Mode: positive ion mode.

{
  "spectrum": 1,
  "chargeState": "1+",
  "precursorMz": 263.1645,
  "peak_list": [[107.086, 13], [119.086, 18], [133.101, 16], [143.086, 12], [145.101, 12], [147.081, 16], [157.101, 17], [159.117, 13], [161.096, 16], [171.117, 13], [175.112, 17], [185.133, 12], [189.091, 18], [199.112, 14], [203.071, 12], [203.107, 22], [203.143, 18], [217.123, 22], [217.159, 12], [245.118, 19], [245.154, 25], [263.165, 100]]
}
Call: The ion is C16H23O3+. Confidence 1.00. RT 7.6 min.
Annotated peaks: 107.086 = C8H11+ (loss of C8H12O3) | 119.086 = C9H11+ (loss of C7H12O3) | 133.101 = C10H13+ (loss of C6H10O3) | 143.086 = C11H11+ (loss of C5H12O3) | 145.101 = C11H13+ (loss of C5H10O3) | 147.081 = C10H11O+ (loss of C6H12O2) | 157.101 = C12H13+ (loss of C4H10O3) | 159.117 = C12H15+ (loss of C4H8O3) | 161.096 = C11H13O+ (loss of C5H10O2) | 171.117 = C13H15+ (loss of C3H8O3) | 175.112 = C12H15O+ (loss of C4H8O2) | 185.133 = C14H17+ (loss of C2H6O3) | 189.091 = C12H13O2+ (loss of C4H10O) | 199.112 = C14H15O+ (loss of C2H8O2) | 203.107 = C13H15O2+ (loss of C3H8O) | 203.143 = C14H19O+ (loss of C2H4O2) | 217.123 = C14H17O2+ (loss of C2H6O) | 217.159 = C15H21O+ (loss of CH2O2) | 245.154 = C16H21O2+ (loss of H2O) | 263.165 = C16H23O3+ (precursor)

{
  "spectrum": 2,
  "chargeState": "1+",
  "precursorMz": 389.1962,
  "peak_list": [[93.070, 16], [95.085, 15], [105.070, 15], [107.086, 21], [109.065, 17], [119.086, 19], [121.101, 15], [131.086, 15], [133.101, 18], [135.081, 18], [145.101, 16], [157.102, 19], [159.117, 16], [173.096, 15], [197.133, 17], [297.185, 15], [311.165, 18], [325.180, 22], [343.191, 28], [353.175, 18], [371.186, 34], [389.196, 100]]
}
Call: The ion is C22H29O6+. Confidence 1.00. RT 7.9 min.
Annotated peaks: 93.070 = C7H9+ | 95.085 = C7H11+ | 105.070 = C8H9+ | 107.086 = C8H11+ | 109.065 = C7H9O+ | 119.086 = C9H11+ | 121.101 = C9H13+ | 131.086 = C10H11+ | 133.101 = C10H13+ | 135.081 = C9H11O+ | 145.101 = C11H13+ | 157.102 = C12H13+ | 159.117 = C12H15+ | 173.096 = C12H13O+ | 197.133 = C15H17+ (loss of C7H12O6) | 297.185 = C20H25O2+ (loss of C2H4O4) | 311.165 = C20H23O3+ (loss of C2H6O3) | 325.180 = C21H25O3+ (loss of CH2O2 + H2O) | 343.191 = C21H27O4+ (loss of CH2O2) | 353.175 = C22H25O4+ (loss of 2 H2O) | 371.186 = C22H27O5+ (loss of H2O) | 389.196 = C22H29O6+ (precursor)

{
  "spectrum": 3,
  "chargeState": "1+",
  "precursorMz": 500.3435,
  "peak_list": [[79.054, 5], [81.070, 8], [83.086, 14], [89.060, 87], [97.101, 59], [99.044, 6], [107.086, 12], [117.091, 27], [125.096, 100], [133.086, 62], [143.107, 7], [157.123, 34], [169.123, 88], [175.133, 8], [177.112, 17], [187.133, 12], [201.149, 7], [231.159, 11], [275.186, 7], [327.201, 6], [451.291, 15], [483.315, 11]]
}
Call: C23H50NO10+; most likely C23H46O10 as [M+NH4]+. No structure assigned. Confidence 1.00. RT 7.6 min.
Ranked candidates for C23H46O10 [M+NH4]+: COC(=O)CCCCCCCOCCOCCOCCOCCOCCOCCOCCO (in silico) 0.15 | none of these 0.85
Annotated peaks: 79.054 = C6H7+ | 81.070 = C6H9+ | 83.086 = C6H11+ | 89.060 = C4H9O2+ | 97.101 = C7H13+ | 99.044 = C5H7O2+ | 107.086 = C8H11+ | 117.091 = C6H13O2+ | 125.096 = C8H13O+ | 133.086 = C6H13O3+ | 143.107 = C8H15O2+ | 157.123 = C9H17O2+ | 169.123 = C10H17O2+ | 175.133 = C9H19O3+ | 177.112 = C8H17O4+ | 187.133 = C10H19O3+ | 201.149 = C11H21O3+ | 231.159 = C12H23O4+ | 275.186 = C14H27O5+ | 327.201 = C14H31O8+ (loss of C9H19NO2) | 451.291 = C22H43O9+ (loss of CH7NO)

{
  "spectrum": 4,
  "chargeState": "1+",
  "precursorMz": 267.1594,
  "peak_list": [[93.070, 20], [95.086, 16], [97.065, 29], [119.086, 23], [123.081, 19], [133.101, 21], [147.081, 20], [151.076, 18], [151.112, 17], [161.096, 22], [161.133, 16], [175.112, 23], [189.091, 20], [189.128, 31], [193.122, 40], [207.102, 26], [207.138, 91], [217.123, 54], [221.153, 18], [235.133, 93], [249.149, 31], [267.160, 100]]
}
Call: The ion is C15H23O4+. Confidence 1.00. RT 7.7 min.
Annotated peaks: 93.070 = C7H9+ (loss of C8H14O4) | 95.086 = C7H11+ (loss of C8H12O4) | 97.065 = C6H9O+ (loss of C9H14O3) | 119.086 = C9H11+ (loss of C6H12O4) | 123.081 = C8H11O+ (loss of C7H12O3) | 133.101 = C10H13+ (loss of C5H10O4) | 147.081 = C10H11O+ (loss of C5H12O3) | 151.076 = C9H11O2+ (loss of C6H12O2) | 151.112 = C10H15O+ (loss of C5H8O3) | 161.096 = C11H13O+ (loss of C4H10O3) | 161.133 = C12H17+ (loss of C3H6O4) | 175.112 = C12H15O+ (loss of C3H8O3) | 189.091 = C12H13O2+ (loss of C3H10O2) | 189.128 = C13H17O+ (loss of C2H6O3) | 193.122 = C12H17O2+ (loss of C3H6O2) | 207.102 = C12H15O3+ (loss of C3H8O) | 207.138 = C13H19O2+ (loss of C2H4O2) | 217.123 = C14H17O2+ (loss of CH6O2) | 221.153 = C14H21O2+ (loss of CH2O2) | 235.133 = C14H19O3+ (loss of CH4O) | 249.149 = C15H21O3+ (loss of H2O) | 267.160 = C15H23O4+ (precursor)

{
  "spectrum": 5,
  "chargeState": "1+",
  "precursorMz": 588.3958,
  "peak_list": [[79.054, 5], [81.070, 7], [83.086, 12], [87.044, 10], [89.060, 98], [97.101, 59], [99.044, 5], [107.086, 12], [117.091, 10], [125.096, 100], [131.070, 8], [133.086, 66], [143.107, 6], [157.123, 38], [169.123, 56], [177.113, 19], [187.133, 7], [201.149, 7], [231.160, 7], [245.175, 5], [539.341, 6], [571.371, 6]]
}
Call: C27H58NO12+; most likely C27H54O12 as [M+NH4]+. No structure assigned. Confidence 1.00. RT 7.8 min.
Annotated peaks: 79.054 = C6H7+ | 81.070 = C6H9+ | 83.086 = C6H11+ | 87.044 = C4H7O2+ | 89.060 = C4H9O2+ | 97.101 = C7H13+ | 99.044 = C5H7O2+ | 107.086 = C8H11+ | 117.091 = C6H13O2+ | 125.096 = C8H13O+ | 131.070 = C6H11O3+ | 133.086 = C6H13O3+ | 143.107 = C8H15O2+ | 157.123 = C9H17O2+ | 169.123 = C10H17O2+ | 177.113 = C8H17O4+ | 187.133 = C10H19O3+ | 201.149 = C11H21O3+ | 231.160 = C12H23O4+ | 245.175 = C13H25O4+ | 571.371 = C27H55O12+ (loss of NH3)

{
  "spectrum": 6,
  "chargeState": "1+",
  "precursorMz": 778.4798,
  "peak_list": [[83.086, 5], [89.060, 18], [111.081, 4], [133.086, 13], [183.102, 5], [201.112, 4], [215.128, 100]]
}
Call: C35H72NO17+; most likely C35H68O17 as [M+NH4]+. No structure assigned. Confidence 0.93. RT 7.6 min.
Ranked candidates for C35H68O17 [M+NH4]+: O=C(O)CCCCCCCC(=O)OCCOCCOCCOCCOCCOCCOCCOCCOCCOCCOCCOCCOCCO (in silico) 0.22 | none of these 0.78
Annotated peaks: 83.086 = C6H11+ | 89.060 = C4H9O2+ | 111.081 = C7H11O+ | 133.086 = C6H13O3+ | 183.102 = C10H15O3+ | 201.112 = C10H17O4+ | 215.128 = C11H19O4+

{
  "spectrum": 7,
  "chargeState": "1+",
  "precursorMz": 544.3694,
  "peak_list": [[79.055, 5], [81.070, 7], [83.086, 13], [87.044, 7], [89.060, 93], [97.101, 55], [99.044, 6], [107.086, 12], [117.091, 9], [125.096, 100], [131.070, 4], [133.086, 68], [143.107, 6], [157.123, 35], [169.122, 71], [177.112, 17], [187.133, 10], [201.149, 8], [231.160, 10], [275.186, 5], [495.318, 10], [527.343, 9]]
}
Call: C25H54NO11+; most likely C25H50O11 as [M+NH4]+. No structure assigned. Confidence 1.00. RT 7.7 min.
Ranked candidates for C25H50O11 [M+NH4]+: COC(=O)CCCCCCCOCCOCCOCCOCCOCCOCCOCCOCCO (in silico) 0.13 | none of these 0.87
Annotated peaks: 79.055 = C6H7+ | 81.070 = C6H9+ | 83.086 = C6H11+ | 87.044 = C4H7O2+ | 89.060 = C4H9O2+ | 97.101 = C7H13+ | 99.044 = C5H7O2+ | 107.086 = C8H11+ | 117.091 = C6H13O2+ | 125.096 = C8H13O+ | 131.070 = C6H11O3+ | 133.086 = C6H13O3+ | 143.107 = C8H15O2+ | 157.123 = C9H17O2+ | 169.122 = C10H17O2+ | 177.112 = C8H17O4+ | 187.133 = C10H19O3+ | 201.149 = C11H21O3+ | 231.160 = C12H23O4+ | 275.186 = C14H27O5+ | 495.318 = C24H47O10+ (loss of CH7NO) | 527.343 = C25H51O11+ (loss of NH3)

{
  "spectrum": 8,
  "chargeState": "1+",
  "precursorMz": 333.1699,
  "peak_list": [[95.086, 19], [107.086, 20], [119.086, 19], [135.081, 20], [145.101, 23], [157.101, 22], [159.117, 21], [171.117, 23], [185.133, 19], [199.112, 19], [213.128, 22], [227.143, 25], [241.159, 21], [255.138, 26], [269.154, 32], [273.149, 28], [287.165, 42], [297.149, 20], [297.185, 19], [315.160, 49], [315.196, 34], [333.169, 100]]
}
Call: The ion is C19H25O5+. Confidence 1.00. RT 7.8 min.
Annotated peaks: 95.086 = C7H11+ | 107.086 = C8H11+ | 119.086 = C9H11+ | 135.081 = C9H11O+ (loss of C10H14O4) | 145.101 = C11H13+ (loss of C8H12O5) | 157.101 = C12H13+ (loss of C7H12O5) | 159.117 = C12H15+ (loss of C7H10O5) | 171.117 = C13H15+ (loss of C6H10O5) | 185.133 = C14H17+ (loss of C5H8O5) | 199.112 = C14H15O+ (loss of C5H10O4) | 213.128 = C15H17O+ (loss of C4H8O4) | 227.143 = C16H19O+ (loss of C3H6O4) | 241.159 = C17H21O+ (loss of C2H4O4) | 255.138 = C17H19O2+ (loss of C2H6O3) | 269.154 = C18H21O2+ (loss of CH2O2 + H2O) | 273.149 = C17H21O3+ (loss of C2H4O2) | 287.165 = C18H23O3+ (loss of CH2O2) | 297.149 = C19H21O3+ (loss of 2 H2O) | 315.160 = C19H23O4+ (loss of H2O) | 333.169 = C19H25O5+ (precursor)

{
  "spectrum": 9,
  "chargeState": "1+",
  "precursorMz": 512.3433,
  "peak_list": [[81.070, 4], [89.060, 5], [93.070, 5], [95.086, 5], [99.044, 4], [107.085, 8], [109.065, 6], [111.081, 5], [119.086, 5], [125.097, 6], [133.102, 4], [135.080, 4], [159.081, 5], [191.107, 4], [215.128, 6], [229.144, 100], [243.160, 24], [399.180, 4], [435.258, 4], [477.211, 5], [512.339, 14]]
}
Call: C24H50NO10+; most likely C24H46O10 as [M+NH4]+. No structure assigned. Confidence 0.93. RT 7.9 min.
Annotated peaks: 81.070 = C6H9+ | 89.060 = C4H9O2+ | 93.070 = C7H9+ | 95.086 = C7H11+ | 99.044 = C5H7O2+ | 107.085 = C8H11+ | 109.065 = C7H9O+ | 111.081 = C7H11O+ | 119.086 = C9H11+ | 125.097 = C8H13O+ | 133.102 = C10H13+ | 135.080 = C9H11O+ | 159.081 = C11H11O+ | 191.107 = C12H15O2+ | 215.128 = C11H19O4+ | 229.144 = C12H21O4+ | 243.160 = C13H23O4+ | 512.339 = C24H50NO10+ (precursor)

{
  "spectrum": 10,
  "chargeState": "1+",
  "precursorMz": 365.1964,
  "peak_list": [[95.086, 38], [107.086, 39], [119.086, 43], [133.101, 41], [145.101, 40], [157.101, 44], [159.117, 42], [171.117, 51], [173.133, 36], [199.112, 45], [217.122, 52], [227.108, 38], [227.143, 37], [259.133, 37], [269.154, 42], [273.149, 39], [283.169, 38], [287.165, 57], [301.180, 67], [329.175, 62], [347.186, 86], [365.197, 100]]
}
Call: C20H29O6+; most likely C20H28O6 as [M+H]+. No structure assigned. Confidence 0.87. RT 7.7 min.
Annotated peaks: 95.086 = C7H11+ | 107.086 = C8H11+ | 119.086 = C9H11+ | 133.101 = C10H13+ | 145.101 = C11H13+ | 157.101 = C12H13+ | 159.117 = C12H15+ | 171.117 = C13H15+ (loss of C7H14O6) | 173.133 = C13H17+ (loss of C7H12O6) | 199.112 = C14H15O+ (loss of C6H14O5) | 217.122 = C14H17O2+ (loss of C6H12O4) | 227.143 = C16H19O+ (loss of C4H10O5) | 259.133 = C16H19O3+ (loss of C4H10O3) | 269.154 = C18H21O2+ (loss of C2H8O4) | 273.149 = C17H21O3+ (loss of C3H8O3) | 283.169 = C19H23O2+ (loss of CH6O4) | 287.165 = C18H23O3+ (loss of C2H6O3) | 301.180 = C19H25O3+ (loss of CH2O2 + H2O) | 329.175 = C20H25O4+ (loss of 2 H2O) | 347.186 = C20H27O5+ (loss of H2O) | 365.197 = C20H29O6+ (precursor)

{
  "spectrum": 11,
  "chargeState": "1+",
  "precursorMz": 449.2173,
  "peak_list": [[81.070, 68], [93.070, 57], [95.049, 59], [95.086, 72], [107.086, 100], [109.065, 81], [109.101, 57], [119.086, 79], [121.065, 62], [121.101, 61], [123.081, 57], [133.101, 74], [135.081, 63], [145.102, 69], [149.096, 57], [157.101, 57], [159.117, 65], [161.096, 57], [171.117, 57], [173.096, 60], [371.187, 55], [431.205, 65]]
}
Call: C24H33O8+; most likely C24H32O8 as [M+H]+. No structure assigned. Confidence 0.93. RT 7.8 min.
Annotated peaks: 81.070 = C6H9+ | 93.070 = C7H9+ | 95.049 = C6H7O+ | 95.086 = C7H11+ | 107.086 = C8H11+ | 109.065 = C7H9O+ | 109.101 = C8H13+ | 119.086 = C9H11+ | 121.065 = C8H9O+ | 121.101 = C9H13+ | 123.081 = C8H11O+ | 133.101 = C10H13+ | 135.081 = C9H11O+ | 145.102 = C11H13+ | 149.096 = C10H13O+ | 157.101 = C12H13+ | 159.117 = C12H15+ | 161.096 = C11H13O+ | 171.117 = C13H15+ | 173.096 = C12H13O+ | 371.187 = C22H27O5+ (loss of C2H6O3)

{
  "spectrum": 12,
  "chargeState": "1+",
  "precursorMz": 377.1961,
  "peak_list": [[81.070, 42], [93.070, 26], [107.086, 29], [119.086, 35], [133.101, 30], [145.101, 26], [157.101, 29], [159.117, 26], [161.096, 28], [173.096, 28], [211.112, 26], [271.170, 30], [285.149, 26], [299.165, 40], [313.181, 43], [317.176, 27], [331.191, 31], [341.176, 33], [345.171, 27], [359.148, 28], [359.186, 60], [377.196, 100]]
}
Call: C21H29O6+; most likely C21H28O6 as [M+H]+. No structure assigned. Confidence 0.87. RT 7.7 min.
Annotated peaks: 81.070 = C6H9+ | 93.070 = C7H9+ | 107.086 = C8H11+ | 119.086 = C9H11+ | 133.101 = C10H13+ | 145.101 = C11H13+ | 157.101 = C12H13+ | 159.117 = C12H15+ | 161.096 = C11H13O+ | 173.096 = C12H13O+ | 211.112 = C15H15O+ (loss of C6H14O5) | 271.170 = C18H23O2+ (loss of C3H6O4) | 285.149 = C18H21O3+ (loss of C3H8O3) | 299.165 = C19H23O3+ (loss of C2H6O3) | 313.181 = C20H25O3+ (loss of CH2O2 + H2O) | 317.176 = C19H25O4+ (loss of C2H4O2) | 331.191 = C20H27O4+ (loss of CH2O2) | 341.176 = C21H25O4+ (loss of 2 H2O) | 345.171 = C20H25O5+ (loss of CH4O) | 359.186 = C21H27O5+ (loss of H2O) | 377.196 = C21H29O6+ (precursor)

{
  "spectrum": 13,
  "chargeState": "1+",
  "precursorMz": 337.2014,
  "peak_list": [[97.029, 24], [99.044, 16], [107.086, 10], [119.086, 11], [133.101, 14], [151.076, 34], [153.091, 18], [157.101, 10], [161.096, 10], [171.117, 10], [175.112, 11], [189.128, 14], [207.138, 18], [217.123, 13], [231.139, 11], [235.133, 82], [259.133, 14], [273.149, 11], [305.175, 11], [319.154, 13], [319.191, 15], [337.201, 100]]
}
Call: The ion is C19H29O5+. Confidence 0.99. RT 7.9 min.
Annotated peaks: 97.029 = C5H5O2+ | 99.044 = C5H7O2+ | 107.086 = C8H11+ | 119.086 = C9H11+ | 133.101 = C10H13+ | 151.076 = C9H11O2+ (loss of C10H18O3) | 153.091 = C9H13O2+ (loss of C10H16O3) | 157.101 = C12H13+ (loss of C7H16O5) | 161.096 = C11H13O+ (loss of C8H16O4) | 171.117 = C13H15+ (loss of C6H14O5) | 175.112 = C12H15O+ (loss of C7H14O4) | 189.128 = C13H17O+ (loss of C6H12O4) | 207.138 = C13H19O2+ (loss of C6H10O3) | 217.123 = C14H17O2+ (loss of C5H12O3) | 231.139 = C15H19O2+ (loss of C4H10O3) | 235.133 = C14H19O3+ (loss of C5H10O2) | 259.133 = C16H19O3+ (loss of C3H10O2) | 273.149 = C17H21O3+ (loss of C2H8O2) | 305.175 = C18H25O4+ (loss of CH4O) | 319.191 = C19H27O4+ (loss of H2O) | 337.201 = C19H29O5+ (precursor)

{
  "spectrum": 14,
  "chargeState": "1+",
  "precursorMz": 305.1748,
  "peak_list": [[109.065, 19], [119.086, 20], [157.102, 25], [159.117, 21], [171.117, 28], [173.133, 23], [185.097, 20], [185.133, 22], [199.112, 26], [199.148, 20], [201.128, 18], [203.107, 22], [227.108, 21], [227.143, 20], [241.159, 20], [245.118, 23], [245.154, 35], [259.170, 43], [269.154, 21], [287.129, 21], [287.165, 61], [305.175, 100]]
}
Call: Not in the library, but it fragments like parthenolide (C=C1C(=O)OC2C1CCC(C)=CCCC1(C)OC21) offset by +56.0262 = +C3H4O. That gives C18H24O4 ([M+H]+). Treat the relationship as a lead only. RT 7.8 min.
Annotated peaks: 109.065 = C7H9O+ (loss of C11H16O3) | 119.086 = C9H11+ (loss of C9H14O4) | 157.102 = C12H13+ (loss of C6H12O4) | 159.117 = C12H15+ (loss of C6H10O4) | 171.117 = C13H15+ (loss of C5H10O4) | 185.097 = C13H13O+ (loss of C5H12O3) | 185.133 = C14H17+ (loss of C4H8O4) | 199.112 = C14H15O+ (loss of C4H10O3) | 201.128 = C14H17O+ (loss of C4H8O3) | 203.107 = C13H15O2+ (loss of C5H10O2) | 227.108 = C15H15O2+ (loss of C3H10O2) | 227.143 = C16H19O+ (loss of C2H6O3) | 241.159 = C17H21O+ (loss of CH2O2 + H2O) | 245.118 = C15H17O3+ (loss of C3H8O) | 245.154 = C16H21O2+ (loss of C2H4O2) | 259.170 = C17H23O2+ (loss of CH2O2) | 269.154 = C18H21O2+ (loss of 2 H2O) | 287.165 = C18H23O3+ (loss of H2O) | 305.175 = C18H25O4+ (precursor)

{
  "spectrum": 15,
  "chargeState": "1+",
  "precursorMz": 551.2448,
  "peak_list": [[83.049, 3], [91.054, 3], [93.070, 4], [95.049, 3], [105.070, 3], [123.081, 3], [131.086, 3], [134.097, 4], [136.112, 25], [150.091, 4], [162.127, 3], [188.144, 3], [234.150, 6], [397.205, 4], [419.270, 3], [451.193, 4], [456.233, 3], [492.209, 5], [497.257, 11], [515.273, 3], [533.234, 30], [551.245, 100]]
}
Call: Formula C28H32ClFN8O ([M+H]+), rings plus double bonds: 16. No structure assigned. RT 7.7 min.
Annotated peaks: 83.049 = C5H7O+ | 91.054 = C7H7+ | 93.070 = C7H9+ | 95.049 = C6H7O+ | 123.081 = C8H11O+ | 131.086 = C10H11+ | 134.097 = C9H12N+ | 136.112 = C9H14N+ | 150.091 = C9H12NO+ | 162.127 = C11H16N+ | 397.205 = C24H30ClN2O+ (loss of C4H3FN6) | 419.270 = C25H33N5O+• | 451.193 = C25H27ClFN5+• | 456.233 = C25H32ClFN5+ (loss of C3HN3O) | 492.209 = C26H28ClFN7+ (loss of C2H5NO) | 497.257 = C28H30FN8+ (loss of H3ClO) | 533.234 = C28H31ClFN8+ (loss of H2O) | 551.245 = C28H33ClFN8O+ (precursor)

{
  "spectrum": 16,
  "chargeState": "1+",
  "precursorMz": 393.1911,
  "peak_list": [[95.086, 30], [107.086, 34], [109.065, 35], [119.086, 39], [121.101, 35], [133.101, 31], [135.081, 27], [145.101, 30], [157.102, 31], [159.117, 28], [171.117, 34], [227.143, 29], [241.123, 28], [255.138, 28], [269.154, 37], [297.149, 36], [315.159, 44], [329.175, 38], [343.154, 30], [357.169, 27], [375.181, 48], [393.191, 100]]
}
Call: C21H29O7+; most likely C21H28O7 as [M+H]+. No structure assigned. Confidence 0.87. RT 7.7 min.
Annotated peaks: 95.086 = C7H11+ | 107.086 = C8H11+ | 109.065 = C7H9O+ | 119.086 = C9H11+ | 121.101 = C9H13+ | 133.101 = C10H13+ | 135.081 = C9H11O+ | 145.101 = C11H13+ | 157.102 = C12H13+ | 159.117 = C12H15+ | 171.117 = C13H15+ | 227.143 = C16H19O+ (loss of C5H10O6) | 241.123 = C16H17O2+ (loss of C5H12O5) | 255.138 = C17H19O2+ (loss of C4H10O5) | 269.154 = C18H21O2+ (loss of C3H8O5) | 297.149 = C19H21O3+ (loss of C2H8O4) | 315.159 = C19H23O4+ (loss of C2H6O3) | 329.175 = C20H25O4+ (loss of CH2O2 + H2O) | 343.154 = C20H23O5+ (loss of CH6O2) | 357.169 = C21H25O5+ (loss of 2 H2O) | 375.181 = C21H27O6+ (loss of H2O) | 393.191 = C21H29O7+ (precursor)

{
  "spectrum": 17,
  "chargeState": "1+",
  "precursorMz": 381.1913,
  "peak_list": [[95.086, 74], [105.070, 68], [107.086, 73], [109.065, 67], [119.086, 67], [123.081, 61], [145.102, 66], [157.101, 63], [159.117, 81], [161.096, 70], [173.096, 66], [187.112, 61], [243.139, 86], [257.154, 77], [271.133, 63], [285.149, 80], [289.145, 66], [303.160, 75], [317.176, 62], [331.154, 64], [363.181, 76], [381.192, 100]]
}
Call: C20H29O7+; most likely C20H28O7 as [M+H]+. No structure assigned. Confidence 0.97. RT 7.8 min.
Annotated peaks: 95.086 = C7H11+ | 105.070 = C8H9+ | 107.086 = C8H11+ | 109.065 = C7H9O+ | 119.086 = C9H11+ | 123.081 = C8H11O+ | 145.102 = C11H13+ | 157.101 = C12H13+ | 159.117 = C12H15+ | 161.096 = C11H13O+ | 173.096 = C12H13O+ | 187.112 = C13H15O+ (loss of C7H14O6) | 243.139 = C16H19O2+ (loss of C4H10O5) | 257.154 = C17H21O2+ (loss of C3H8O5) | 271.133 = C17H19O3+ (loss of C3H10O4) | 285.149 = C18H21O3+ (loss of C2H8O4) | 289.145 = C17H21O4+ (loss of C3H8O3) | 303.160 = C18H23O4+ (loss of C2H6O3) | 317.176 = C19H25O4+ (loss of CH2O2 + H2O) | 331.154 = C19H23O5+ (loss of CH6O2) | 363.181 = C20H27O6+ (loss of H2O) | 381.192 = C20H29O7+ (precursor)

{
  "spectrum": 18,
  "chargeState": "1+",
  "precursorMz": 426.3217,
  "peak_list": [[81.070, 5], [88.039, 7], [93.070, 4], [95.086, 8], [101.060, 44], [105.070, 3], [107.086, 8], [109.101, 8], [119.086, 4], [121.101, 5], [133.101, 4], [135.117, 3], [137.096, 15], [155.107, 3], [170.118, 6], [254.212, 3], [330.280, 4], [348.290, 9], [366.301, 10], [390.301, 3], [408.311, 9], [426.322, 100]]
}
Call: The ion is C24H44NO5+. Confidence 1.00. RT 7.9 min.
Annotated peaks: 81.070 = C6H9+ | 88.039 = C3H6NO2+ | 93.070 = C7H9+ | 95.086 = C7H11+ | 101.060 = C5H9O2+ | 105.070 = C8H9+ | 107.086 = C8H11+ | 109.101 = C8H13+ | 119.086 = C9H11+ | 121.101 = C9H13+ | 133.101 = C10H13+ | 135.117 = C10H15+ | 137.096 = C9H13O+ | 155.107 = C9H15O2+ | 170.118 = C9H16NO2+ | 254.212 = C15H28NO2+ (loss of C9H16O3) | 330.280 = C22H36NO+ (loss of C2H8O4) | 348.290 = C22H38NO2+ (loss of C2H6O3) | 366.301 = C22H40NO3+ (loss of C2H4O2) | 390.301 = C24H40NO3+ (loss of 2 H2O) | 408.311 = C24H42NO4+ (loss of H2O) | 426.322 = C24H44NO5+ (precursor)

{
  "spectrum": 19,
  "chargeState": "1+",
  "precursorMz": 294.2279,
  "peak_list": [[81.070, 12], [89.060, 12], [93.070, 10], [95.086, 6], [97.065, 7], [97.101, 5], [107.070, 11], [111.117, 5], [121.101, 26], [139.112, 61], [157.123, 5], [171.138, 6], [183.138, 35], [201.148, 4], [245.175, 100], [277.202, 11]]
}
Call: C14H32NO5+; most likely C14H28O5 as [M+NH4]+. No structure assigned. Confidence 0.99. RT 7.9 min.
Annotated peaks: 81.070 = C6H9+ | 89.060 = C4H9O2+ | 93.070 = C7H9+ | 95.086 = C7H11+ (loss of C7H21NO5) | 97.065 = C6H9O+ (loss of C8H23NO4) | 97.101 = C7H13+ (loss of C7H19NO5) | 107.070 = C4H11O3+ (loss of C10H21NO2) | 111.117 = C8H15+ (loss of C6H17NO5) | 121.101 = C9H13+ (loss of C5H19NO5) | 139.112 = C9H15O+ (loss of C5H17NO4) | 157.123 = C9H17O2+ (loss of C5H15NO3) | 183.138 = C11H19O2+ (loss of C3H13NO3) | 201.148 = C11H21O3+ (loss of C3H11NO2) | 245.175 = C13H25O4+ (loss of CH7NO) | 277.202 = C14H29O5+ (loss of NH3)

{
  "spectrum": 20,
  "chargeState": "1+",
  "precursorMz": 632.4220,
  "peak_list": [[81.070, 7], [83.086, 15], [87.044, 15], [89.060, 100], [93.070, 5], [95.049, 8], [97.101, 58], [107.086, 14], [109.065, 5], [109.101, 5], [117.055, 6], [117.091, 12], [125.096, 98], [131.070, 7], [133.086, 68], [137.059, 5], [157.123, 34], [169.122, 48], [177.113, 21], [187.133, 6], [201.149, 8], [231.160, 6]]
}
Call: C29H62NO13+; most likely C29H58O13 as [M+NH4]+. No structure assigned. Confidence 0.98. RT 7.8 min.
Ranked candidates for C29H58O13 [M+NH4]+: COC(=O)CCCCCCCOCCOCCOCCOCCOCCOCCOCCOCCOCCOCCO (in silico) 0.16 | none of these 0.84
Annotated peaks: 81.070 = C6H9+ | 83.086 = C6H11+ | 87.044 = C4H7O2+ | 89.060 = C4H9O2+ | 93.070 = C7H9+ | 95.049 = C6H7O+ | 97.101 = C7H13+ | 107.086 = C8H11+ | 109.065 = C7H9O+ | 109.101 = C8H13+ | 117.055 = C5H9O3+ | 117.091 = C6H13O2+ | 125.096 = C8H13O+ | 131.070 = C6H11O3+ | 133.086 = C6H13O3+ | 137.059 = C8H9O2+ | 157.123 = C9H17O2+ | 169.122 = C10H17O2+ | 177.113 = C8H17O4+ | 187.133 = C10H19O3+ | 201.149 = C11H21O3+ | 231.160 = C12H23O4+

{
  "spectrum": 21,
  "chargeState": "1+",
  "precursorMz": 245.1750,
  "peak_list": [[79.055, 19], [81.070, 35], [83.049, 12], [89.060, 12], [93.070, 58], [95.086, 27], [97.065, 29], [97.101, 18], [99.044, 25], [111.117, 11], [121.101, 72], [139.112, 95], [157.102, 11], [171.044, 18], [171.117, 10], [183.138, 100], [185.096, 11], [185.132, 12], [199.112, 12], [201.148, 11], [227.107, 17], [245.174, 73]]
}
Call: The ion is C13H25O4+. Confidence 1.00. RT 7.9 min.
Annotated peaks: 79.055 = C6H7+ (loss of C7H18O4) | 81.070 = C6H9+ (loss of C7H16O4) | 83.049 = C5H7O+ (loss of C8H18O3) | 89.060 = C4H9O2+ (loss of C9H16O2) | 93.070 = C7H9+ (loss of C6H16O4) | 95.086 = C7H11+ (loss of C6H14O4) | 97.065 = C6H9O+ (loss of C7H16O3) | 97.101 = C7H13+ (loss of C6H12O4) | 99.044 = C5H7O2+ (loss of C8H18O2) | 111.117 = C8H15+ (loss of C5H10O4) | 121.101 = C9H13+ (loss of C4H12O4) | 139.112 = C9H15O+ (loss of C4H10O3) | 157.102 = C12H13+ (loss of CH12O4) | 183.138 = C11H19O2+ (loss of C2H6O2) | 201.148 = C11H21O3+ (loss of C2H4O) | 245.174 = C13H25O4+ (precursor)

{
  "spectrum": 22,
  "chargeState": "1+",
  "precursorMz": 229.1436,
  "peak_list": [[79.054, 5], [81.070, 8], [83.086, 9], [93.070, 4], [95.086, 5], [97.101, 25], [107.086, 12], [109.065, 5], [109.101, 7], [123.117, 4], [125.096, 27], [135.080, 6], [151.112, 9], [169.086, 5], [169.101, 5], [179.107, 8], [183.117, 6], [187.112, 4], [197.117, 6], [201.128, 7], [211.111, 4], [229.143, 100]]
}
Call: The ion is C12H21O4+. Confidence 1.00. RT 7.8 min.
Annotated peaks: 79.054 = C6H7+ (loss of C6H14O4) | 81.070 = C6H9+ (loss of C6H12O4) | 83.086 = C6H11+ (loss of C6H10O4) | 93.070 = C7H9+ (loss of C5H12O4) | 95.086 = C7H11+ (loss of C5H10O4) | 97.101 = C7H13+ (loss of C5H8O4) | 107.086 = C8H11+ (loss of C4H10O4) | 109.065 = C7H9O+ (loss of C5H12O3) | 109.101 = C8H13+ (loss of C4H8O4) | 123.117 = C9H15+ (loss of C3H6O4) | 125.096 = C8H13O+ (loss of C4H8O3) | 135.080 = C9H11O+ (loss of C3H10O3) | 151.112 = C10H15O+ (loss of C2H6O3) | 169.086 = C9H13O3+ (loss of C3H8O) | 179.107 = C11H15O2+ (loss of CH6O2) | 197.117 = C11H17O3+ (loss of CH4O) | 229.143 = C12H21O4+ (precursor)

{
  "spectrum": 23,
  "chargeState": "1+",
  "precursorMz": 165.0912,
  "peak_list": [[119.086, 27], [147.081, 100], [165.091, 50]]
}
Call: C10H13O2+; most likely C10H12O2 as [M+H]+. No structure assigned. Confidence 0.72. RT 7.9 min.
Ranked candidates for C10H12O2 [M+H]+: 3,5-dimethyl-7,7a-dihydro-6H-1-benzofuran-2-one, CC1=CC2=C(C)C(=O)OC2CC1 0.10 | 3,3-dimethyl-4,5-dihydro-2-benzofuran-1-one, CC1(C)OC(=O)C2=C1CCC=C2 0.08 | none of these 0.82
Annotated peaks: 119.086 = C9H11+ (loss of CH2O2) | 147.081 = C10H11O+ (loss of H2O) | 165.091 = C10H13O2+ (precursor)

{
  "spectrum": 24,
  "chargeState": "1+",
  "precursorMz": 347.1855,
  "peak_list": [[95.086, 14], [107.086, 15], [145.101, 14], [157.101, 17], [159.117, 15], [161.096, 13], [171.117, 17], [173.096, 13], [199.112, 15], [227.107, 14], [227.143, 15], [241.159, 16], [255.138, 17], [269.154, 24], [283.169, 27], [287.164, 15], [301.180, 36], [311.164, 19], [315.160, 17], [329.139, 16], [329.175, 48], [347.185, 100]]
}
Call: The ion is C20H27O5+. Confidence 1.00. RT 7.8 min.
Annotated peaks: 95.086 = C7H11+ | 107.086 = C8H11+ | 145.101 = C11H13+ | 157.101 = C12H13+ (loss of C8H14O5) | 159.117 = C12H15+ (loss of C8H12O5) | 161.096 = C11H13O+ (loss of C9H14O4) | 171.117 = C13H15+ (loss of C7H12O5) | 173.096 = C12H13O+ (loss of C8H14O4) | 199.112 = C14H15O+ (loss of C6H12O4) | 227.107 = C15H15O2+ (loss of C5H12O3) | 227.143 = C16H19O+ (loss of C4H8O4) | 241.159 = C17H21O+ (loss of C3H6O4) | 255.138 = C17H19O2+ (loss of C3H8O3) | 269.154 = C18H21O2+ (loss of C2H6O3) | 283.169 = C19H23O2+ (loss of CH2O2 + H2O) | 287.164 = C18H23O3+ (loss of C2H4O2) | 301.180 = C19H25O3+ (loss of CH2O2) | 311.164 = C20H23O3+ (loss of 2 H2O) | 315.160 = C19H23O4+ (loss of CH4O) | 329.175 = C20H25O4+ (loss of H2O) | 347.185 = C20H27O5+ (precursor)

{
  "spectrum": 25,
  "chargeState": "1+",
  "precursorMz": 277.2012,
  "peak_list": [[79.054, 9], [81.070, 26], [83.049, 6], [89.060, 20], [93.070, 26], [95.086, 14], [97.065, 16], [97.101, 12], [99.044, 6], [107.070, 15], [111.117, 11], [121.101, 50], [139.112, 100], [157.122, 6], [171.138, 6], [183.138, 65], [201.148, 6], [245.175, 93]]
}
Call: C14H29O5+; most likely C14H28O5 as [M+H]+. No structure assigned. Class: Fatty Acyls. Confidence 1.00. RT 7.9 min.
Annotated peaks: 79.054 = C6H7+ (loss of C8H22O5) | 81.070 = C6H9+ (loss of C8H20O5) | 83.049 = C5H7O+ (loss of C9H22O4) | 89.060 = C4H9O2+ (loss of C10H20O3) | 93.070 = C7H9+ (loss of C7H20O5) | 95.086 = C7H11+ (loss of C7H18O5) | 97.065 = C6H9O+ (loss of C8H20O4) | 97.101 = C7H13+ (loss of C7H16O5) | 99.044 = C5H7O2+ (loss of C9H22O3) | 107.070 = C4H11O3+ (loss of C10H18O2) | 111.117 = C8H15+ (loss of C6H14O5) | 121.101 = C9H13+ (loss of C5H16O5) | 139.112 = C9H15O+ (loss of C5H14O4) | 157.122 = C9H17O2+ (loss of C5H12O3) | 171.138 = C10H19O2+ (loss of C4H10O3) | 183.138 = C11H19O2+ (loss of C3H10O3) | 201.148 = C11H21O3+ (loss of C3H8O2) | 245.175 = C13H25O4+ (loss of CH4O)

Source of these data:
Source given for the study: environmental samples
Acquired on: Q Exactive
This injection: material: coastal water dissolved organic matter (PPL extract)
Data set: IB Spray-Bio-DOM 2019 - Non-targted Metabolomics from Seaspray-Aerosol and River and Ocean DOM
